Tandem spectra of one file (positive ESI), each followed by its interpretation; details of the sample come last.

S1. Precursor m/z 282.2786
282.279 100 precursor
247.242 34 C18H31+
265.252 31 C18H33O+
97.101 13 C7H13+
135.117 11 C10H15+
114.091 10 C6H12NO+
149.132 10 C11H17+
95.085 9 C7H11+
128.107 8 C7H14NO+
111.117 8 C8H15+
109.101 7 C8H13+
163.148 7
121.101 6 C9H13+
142.123 6 C8H16NO+
Interpretation: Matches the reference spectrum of FA 18:1 amide: C18H35NO, ion [M+H]+. Belongs to fatty acid amide. Retention 1054 s.

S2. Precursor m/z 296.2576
279.231 100 C18H31O2+
127.112 63 C8H15O+
135.117 34 C10H15+
169.122 34 C10H17O2+
261.221 33 C18H29O+
109.101 27 C8H13+
233.226 22 C17H29+
296.258 22 precursor
153.127 20 C10H17O+
95.085 15 C7H11+
243.210 13 C18H27+
121.101 12 C9H13+
123.117 10 C9H15+
119.085 10 C9H11+
Interpretation: The ion is C18H34NO2+. (p = 0.98). Retention 895 s.

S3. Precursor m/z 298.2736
263.237 100 C18H31O+
245.226 89 C18H29+
280.263 51 C18H34NO+
281.247 42 C18H33O2+
95.085 38 C7H11+
97.101 38 C7H13+
298.274 34 precursor
109.101 33 C8H13+
155.143 28 C10H19O+
123.117 26 C9H15+
253.252 25 C17H33O+
161.132 23 C12H17+
147.117 22 C11H15+
111.117 21 C8H15+
Interpretation: The ion is C18H36NO2+. Class: Fatty Acyls. (p = 1.00). Retention 1001 s.
Structure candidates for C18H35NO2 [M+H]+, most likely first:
CCCCCCCCCC(=O)CCCCCCCC(N)=O (in silico): 0.13
10-oxooctadecanamide, CCCCCCCCC(=O)CCCCCCCCC(N)=O: 0.03
none of these: 0.84

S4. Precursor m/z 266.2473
266.248 100 precursor
249.221 53 C17H29O+
231.211 43 C17H27+
109.101 9 C8H13+
95.085 8 C7H11+
151.148 7 C11H19+
224.979 6
165.164 6 C12H21+
135.117 6 C10H15+
123.117 6 C9H15+
149.132 5 C11H17+
137.132 5 C10H17+
128.107 5 C7H14NO+
147.117 5
Interpretation: The ion is C17H32NO+. (p = 0.96). Retention 1165 s.

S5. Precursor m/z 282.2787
282.279 100 precursor
247.242 35 C18H31+
265.253 32 C18H33O+
97.101 13 C7H13+
135.117 11 C10H15+
149.132 10 C11H17+
114.091 10 C6H12NO+
111.117 9 C8H15+
128.107 8 C7H14NO+
95.085 8 C7H11+
109.101 7 C8H13+
121.101 7 C9H13+
163.148 7
142.123 7 C8H16NO+
Interpretation: Lipid FA 18:1 amide (C18H35NO, [M+H]+), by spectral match. Retention 854 s.

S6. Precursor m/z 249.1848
249.184 100 precursor
165.091 21 C10H13O2+
151.075 16 C9H11O2+
135.080 8 C9H11O+
175.111 8 C12H15O+
231.174 7 C16H23O+
149.096 6 C10H13O+
179.106 6 C11H15O2+
161.096 5 C11H13O+
109.101 5 C8H13+
147.080 4 C10H11O+
193.122 2 C12H17O2+
189.127 2 C13H17O+
163.112 1 C11H15O+
Interpretation: C16H25O2+; most likely C16H24O2 as [M+H]+. No structure assigned. (p = 0.95). Retention 1042 s.

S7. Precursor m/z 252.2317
252.232 100 precursor
235.205 70 C16H27O+
217.195 60 C16H25+
137.132 11 C10H17+
95.085 11 C7H11+
109.101 10 C8H13+
151.148 9 C11H19+
123.117 9 C9H15+
135.117 8 C10H15+
161.132 7
121.101 6 C9H13+
147.117 6
133.101 6 C10H13+
142.123 6 C8H16NO+
Interpretation: The ion is C16H30NO+. Class: Fatty Acyls. (p = 0.98). Retention 1053 s.

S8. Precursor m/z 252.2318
252.232 100 precursor
235.205 63 C16H27O+
217.195 52 C16H25+
95.085 10 C7H11+
137.132 9 C10H17+
109.101 9 C8H13+
135.117 9 C10H15+
123.117 9 C9H15+
151.148 7 C11H19+
161.132 7
128.107 6 C7H14NO+
121.101 6 C9H13+
156.138 6 C9H18NO+
147.117 6
Interpretation: The ion is C16H30NO+. Class: Fatty Acyls. (p = 0.98). Retention 985 s.

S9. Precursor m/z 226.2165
226.216 100 precursor
191.179 30 C14H23+
209.190 24 C14H25O+
135.117 7
114.091 6 C6H12NO+
111.117 5 C8H15+
128.107 5 C7H14NO+
109.101 4 C8H13+
121.101 4 C9H13+
97.101 4 C7H13+
142.122 4 C8H16NO+
95.085 4 C7H11+
100.075 3 C5H10NO+
149.132 3 C11H17+
Interpretation: The ion is C14H28NO+. Class: Fatty Acyls. (p = 0.92). Retention 1121 s.

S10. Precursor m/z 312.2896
284.294 100 C18H38NO+
312.290 48 precursor
149.060 5
267.268 4
141.127 4
97.101 3
128.953 3
295.263 3
270.278 3
109.101 3
259.241 3
123.117 3
277.253 2
95.085 2
Interpretation: The ion is C19H38NO2+. (p = 0.99). Retention 1039 s.

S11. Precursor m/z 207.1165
207.116 100 precursor
129.070 56 C10H9+
91.054 14 C7H7+
164.930 7
179.085 6 C14H11+
178.077 5
165.113 3
192.146 2
189.164 1
Interpretation: The ion is C16H15+. (p = 1.00). Retention 1015 s.

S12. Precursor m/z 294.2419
277.216 100 C18H29O2+
294.242 29 precursor
165.127 13 C11H17O+
179.143 12 C12H19O+
277.251 12
259.242 8
259.206 4 C18H27O+
151.112 4
109.101 4
147.117 3
95.085 3
121.101 2
207.138 2
133.101 2
Interpretation: The ion is C18H32NO2+. (p = 1.00). Retention 970 s.

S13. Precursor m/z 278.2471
261.221 100 C18H29O+
278.247 94 precursor
243.210 35 C18H27+
123.117 17 C9H15+
109.101 17 C8H13+
95.085 14 C7H11+
163.148 13 C12H19+
137.132 12 C10H17+
149.132 12 C11H17+
135.117 9 C10H15+
177.164 8 C13H21+
121.101 8 C9H13+
173.132 7
187.148 6
Interpretation: The ion is C18H32NO+. (p = 0.98). Retention 1110 s.

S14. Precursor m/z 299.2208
227.164 100 C13H23O3+
245.175 58 C13H25O4+
299.221 46 precursor
163.148 35 C12H19+
181.158 33 C12H21O+
173.132 15
281.211 15 C17H29O3+
209.153 7 C13H21O2+
191.143 5
95.085 4
97.101 4
125.096 3
109.101 3
199.169 3
Interpretation: C17H31O4+; most likely C17H30O4 as [M+H]+. No structure assigned. (p = 0.82). Retention 1079 s.
Structure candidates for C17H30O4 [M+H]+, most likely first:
1,6-dioxacyclononadecane-7,19-dione, O=C1CCCCCCCCCCCC(=O)OCCCCO1: 0.29
3-methyl-1,5-dioxacyclooctadecane-6,18-dione, CC1COC(=O)CCCCCCCCCCCC(=O)OC1: 0.20
none of these: 0.51

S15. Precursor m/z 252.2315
252.232 100 precursor
235.205 57 C16H27O+
217.195 48 C16H25+
95.085 7 C7H11+
133.101 6 C10H13+
109.101 6 C8H13+
193.195 6 C14H25+
135.117 6 C10H15+
151.148 5 C11H19+
137.132 5 C10H17+
161.132 5
147.117 4
121.101 4 C9H13+
123.117 4 C9H15+
Interpretation: The ion is C16H30NO+. Class: Fatty Acyls. (p = 0.98). Retention 1142 s.

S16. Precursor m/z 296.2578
279.232 100 C18H31O2+
233.226 77 C17H29+
261.221 64 C18H29O+
135.117 53 C10H15+
121.101 49 C9H13+
95.085 44 C7H11+
243.211 34 C18H27+
109.101 32 C8H13+
149.132 32 C11H17+
167.143 30 C11H19O+
296.259 25 precursor
107.085 21 C8H11+
123.117 21 C9H15+
137.132 15 C10H17+
Interpretation: The ion is C18H34NO2+. (p = 1.00). Retention 962 s.

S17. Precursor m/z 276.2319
276.232 100 precursor
259.205 24 C18H27O+
131.085 18 C10H11+
91.054 13 C7H7+
159.117 9 C12H15+
117.070 9 C9H9+
171.117 7
145.101 7 C11H13+
105.070 6 C8H9+
241.195 6 C18H25+
157.101 4
119.085 4 C9H11+
163.148 3 C12H19+
95.085 2 C7H11+
Interpretation: The ion is C18H30NO+. (p = 0.97). Retention 993 s.

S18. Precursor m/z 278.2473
278.247 100 precursor
261.221 58 C18H29O+
243.211 24 C18H27+
163.148 8 C12H19+
109.101 7 C8H13+
149.133 6 C11H17+
123.116 5 C9H15+
137.132 5 C10H17+
135.116 5 C10H15+
95.085 5 C7H11+
177.163 4 C13H21+
219.210 3 C16H27+
151.148 3 C11H19+
173.132 3
Interpretation: The ion is C18H32NO+. (p = 0.99). Retention 815 s.

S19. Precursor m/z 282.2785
282.279 100 precursor
247.242 35 C18H31+
265.252 33 C18H33O+
97.101 13 C7H13+
135.117 12 C10H15+
114.091 11 C6H12NO+
149.132 10 C11H17+
128.107 9 C7H14NO+
111.117 9 C8H15+
95.085 8 C7H11+
163.148 7
121.101 7 C9H13+
142.123 6 C8H16NO+
109.101 6 C8H13+
Interpretation: C18H35NO, seen as [M+H]+: FA 18:1 amide. (fatty acid amide). Retention 922 s.

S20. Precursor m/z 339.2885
321.279 100 C21H37O2+
109.101 32 C8H13+
123.117 30 C9H15+
95.085 30 C7H11+
339.287 25 precursor
135.117 19 C10H15+
128.954 17
97.101 17 C7H13+
303.270 17
149.132 15 C11H17+
137.132 15 C10H17+
267.230 14
163.148 13 C12H19+
285.262 10
Interpretation: The ion is C21H39O3+. (p = 1.00). Retention 1066 s.

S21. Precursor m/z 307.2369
290.211 100 C18H28NO2+
307.239 25 precursor
262.216 8 C17H28NO+
208.133 7 C12H18NO2+
272.201 5 C18H26NO+
194.117 3
178.123 3
188.107 3
229.101 3
192.138 2
Interpretation: The ion is C18H31N2O2+. (p = 0.97). Retention 905 s.

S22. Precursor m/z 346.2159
207.117 100 C16H15+
131.085 69 C10H11+
129.070 25 C10H9+
91.054 24 C7H7+
233.131 17 C18H17+
181.102 11 C14H13+
117.070 10 C9H9+
167.085 7 C13H11+
311.179 7 C24H23+
219.116 6 C17H15+
193.103 5
105.070 5 C8H9+
142.131 3
290.065 3
Interpretation: Ion formula probably C24H28NO+. (p = 0.82). Retention 1004 s.

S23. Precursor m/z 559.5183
542.493 100 C36H64NO2+
524.482 74 C36H62NO+
416.388 60 C28H50NO+
525.466 57
430.404 54 C29H52NO+
559.520 22 precursor
507.455 19
444.421 14 C30H54NO+
402.373 14 C27H48NO+
413.378 11 C29H49O+
399.363 10 C28H47O+
245.226 10 C18H29+
263.237 8 C18H31O+
119.086 7 C9H11+
Interpretation: Ion formula probably C36H67N2O2+. (p = 0.81). Retention 825 s.

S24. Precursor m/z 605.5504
605.550 100 precursor
95.085 24 C7H11+
109.101 20 C8H13+
265.253 18 C18H33O+
97.101 14 C7H13+
135.117 13 C10H15+
123.117 11 C9H15+
121.101 11 C9H13+
267.269 8 C18H35O+
111.117 8 C8H15+
247.243 6
151.149 5 C11H19+
149.132 4 C11H17+
163.148 3 C12H19+
Interpretation: C39H73O4+; most likely C39H74O5 as [M+H-H2O]+. No structure assigned. Class: Glycerolipids. (p = 0.92). Retention 850 s.

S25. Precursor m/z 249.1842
249.185 100 precursor
179.106 20 C11H15O2+
151.075 14 C9H11O2+
135.080 14 C9H11O+
231.174 13 C16H23O+
193.122 13 C12H17O2+
175.112 10 C12H15O+
149.096 8 C10H13O+
109.101 6 C8H13+
161.096 5 C11H13O+
165.091 5 C10H13O2+
177.127 5 C12H17O+
163.112 4 C11H15O+
189.128 4 C13H17O+
Interpretation: C16H25O2+; most likely C16H24O2 as [M+H]+. No structure assigned. (p = 0.96). Retention 839 s.

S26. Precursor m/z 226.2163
226.217 100 precursor
191.179 36 C14H23+
209.190 29 C14H25O+
135.117 9
114.091 8 C6H12NO+
111.117 7 C8H15+
97.101 6 C7H13+
109.101 6 C8H13+
95.085 6 C7H11+
128.107 6 C7H14NO+
121.101 6 C9H13+
149.132 5 C11H17+
100.075 5 C5H10NO+
142.123 5 C8H16NO+
Interpretation: The ion is C14H28NO+. Class: Fatty Acyls. (p = 0.92). Retention 992 s.

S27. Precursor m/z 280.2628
280.263 100 precursor
263.237 84 C18H31O+
245.226 63 C18H29+
109.101 15 C8H13+
95.085 14 C7H11+
123.117 9 C9H15+
149.132 9 C11H17+
161.132 9
179.179 9 C13H23+
147.117 9 C11H15+
165.164 9 C12H21+
135.117 8 C10H15+
163.148 8 C12H19+
133.101 8 C10H13+
Interpretation: The ion is C18H34NO+. (p = 1.00). Retention 1017 s.

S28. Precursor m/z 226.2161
226.216 100 precursor
191.179 34 C14H23+
209.190 27 C14H25O+
135.117 9
114.091 8 C6H12NO+
128.107 6 C7H14NO+
111.117 6 C8H15+
109.101 6 C8H13+
97.101 6 C7H13+
121.101 6 C9H13+
95.085 5 C7H11+
142.123 4 C8H16NO+
149.132 4 C11H17+
100.075 4 C5H10NO+
Interpretation: The ion is C14H28NO+. Class: Fatty Acyls. (p = 0.92). Retention 1055 s.

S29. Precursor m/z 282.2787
282.279 100 precursor
247.242 35 C18H31+
265.253 31 C18H33O+
97.101 13 C7H13+
135.117 11 C10H15+
149.132 10 C11H17+
111.117 10 C8H15+
114.091 10 C6H12NO+
128.107 9 C7H14NO+
95.085 9 C7H11+
109.101 8 C8H13+
121.101 7 C9H13+
163.148 6
142.123 6 C8H16NO+
Interpretation: [M+H]+ of FA 18:1 amide, C18H35NO; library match, given at the level the spectrum supports. (fatty acid amide). Retention 984 s.

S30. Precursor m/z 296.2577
279.231 100 C18H31O2+
141.127 39 C9H17O+
261.221 35 C18H29O+
153.127 32 C10H17O+
121.101 24 C9H13+
296.258 20 precursor
135.117 18 C10H15+
251.237 18 C17H31O+
123.117 18 C9H15+
233.226 16 C17H29+
243.210 15 C18H27+
109.101 14 C8H13+
95.085 14 C7H11+
183.138 12 C11H19O2+
Interpretation: The ion is C18H34NO2+. (p = 0.99). Retention 833 s.

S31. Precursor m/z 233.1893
233.190 100 precursor
135.080 53 C9H11O+
163.112 41 C11H15O+
149.096 13 C10H13O+
177.127 9 C12H17O+
125.096 9 C8H13O+
121.101 6 C9H13+
149.060 5
215.179 5 C16H23+
135.117 5 C10H15+
205.122 5
107.049 4 C7H7O+
149.133 4 C11H17+
163.148 2
Interpretation: The ion is C16H25O+. (p = 1.00). Retention 898 s.

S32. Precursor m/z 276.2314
276.232 100 precursor
259.206 46 C18H27O+
241.195 11 C18H25+
149.132 9 C11H17+
161.132 8 C12H17+
175.148 7 C13H19+
135.117 6 C10H15+
147.117 6 C11H15+
163.148 4 C12H19+
231.211 3 C17H27+
121.101 3 C9H13+
217.195 3 C16H25+
133.101 3 C10H13+
145.101 2 C11H13+
Interpretation: The ion is C18H30NO+. (p = 0.98). Retention 1059 s.

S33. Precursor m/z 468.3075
184.073 100 C5H15NO4P+
104.107 44 C5H14NO+
468.308 23 precursor
450.298 12 C22H45NO6P+
285.242 4 C17H33O3+
Interpretation: lysophosphatidylcholine; LPC 14:0; C22H46NO7P; [M+H]+. Retention 841 s.

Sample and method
Sample origin: Homo sapiens
Mass spectrometer: LTQ Orbitrap Velos
Preparation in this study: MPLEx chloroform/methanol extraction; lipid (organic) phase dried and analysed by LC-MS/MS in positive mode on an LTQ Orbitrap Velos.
Sample metadata: treatment: MERS-CoV delta4b mutant infection; method: lipidomics, positive mode; time: 7 hours; material: Calu-3 2B4 cells
Project: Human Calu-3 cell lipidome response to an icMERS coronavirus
